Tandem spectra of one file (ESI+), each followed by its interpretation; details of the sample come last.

spec = Spectrum(spectrum="F1", prec_mz=492.1462, charge_state="1+", mass_to_charge=[220.0764, 243.0464, 249.0002, 278.0890, 280.1068, 309.1022, 319.0830, 337.0993, 347.0837, 349.1006, 355.1123, 363.0708, 364.0697, 364.1112, 365.0918, 366.0960, 382.1243, 383.1021, 384.1397, 391.0500, 393.0887, 400.1359, 410.1209, 411.0991, 428.1320, 429.1178, 430.1410, 446.1400, 447.1425, 456.1249, 457.1104, 474.1358, 475.1402, 490.1271, 490.2614, 492.1460], RelativeIntensity=[13, 13, 12, 11, 12, 13, 22, 32, 14, 12, 24, 13, 11, 19, 27, 17, 18, 26, 12, 13, 23, 15, 19, 41, 47, 20, 18, 203, 52, 11, 12, 117, 23, 35, 16, 999], label=["", "", "", "", "", "", "", "", "", "", "C17H13F2N6O+", "", "C14H11FN5O6+", "", "", "", "", "", "", "C16H9F2N4O6+", "", "", "", "", "C18H18N7O6+ loss of C2H2F2", "C18H16FN7O5+•", "", "C19H18F2N7O4+ loss of CH2O2", "", "C20H16F2N7O4+ loss of 2 H2O", "", "C20H18F2N7O5+ loss of H2O", "", "", "", "precursor"])
Interpretation: Level 4: C20H19F2N7O6 | [M+H]+. RT 131 s.

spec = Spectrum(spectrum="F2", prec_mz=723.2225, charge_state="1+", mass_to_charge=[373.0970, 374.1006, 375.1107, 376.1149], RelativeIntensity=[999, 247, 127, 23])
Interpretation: C25H44N2O20P+ fits the precursor and fragments; [M+H]+ of C25H43N2O20P. Structure not assigned. RT 283 s.

spec = Spectrum(spectrum="F3", prec_mz=747.2233, charge_state="1+", mass_to_charge=[385.0972, 386.1008, 387.1100], RelativeIntensity=[999, 264, 110], label=["", "", "C19H20N2O5P+"])
Interpretation: C27H44N2O20P+ fits the precursor and fragments; [M+H]+ of C27H43N2O20P. Structure not assigned. RT 293 s.

spec = Spectrum(spectrum="F4", prec_mz=784.5154, charge_state="1+", mass_to_charge=[81.0419, 95.0582, 109.0751, 121.0761, 123.0932, 149.1119, 184.0543, 207.9825, 263.2239, 319.2554, 337.2658, 350.2585, 599.5025, 600.5074, 601.5101, 602.5114, 782.6050], RelativeIntensity=[45, 27, 21, 20, 36, 27, 65, 31, 83, 36, 110, 68, 999, 461, 117, 26, 30], label=["", "", "", "", "", "", "", "", "", "", "", "", "C39H67O4+", "", "", "", ""])
Interpretation: [M+H]+ of PS 36:4, C42H74NO10P (rule-based lipid annotation). Sum composition; the individual chains are not resolved. RT 384 s.

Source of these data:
Organism: Macrotyphula juncae
Mass spectrometer: impact HD
Setting: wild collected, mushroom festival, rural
Extract: methanol
Material: mushroom fruiting body tissue
Data set: Mount Pisgah Mushrooms 2019 Samples
Keywords: Mushrooms, Mount Pisgah
Accession: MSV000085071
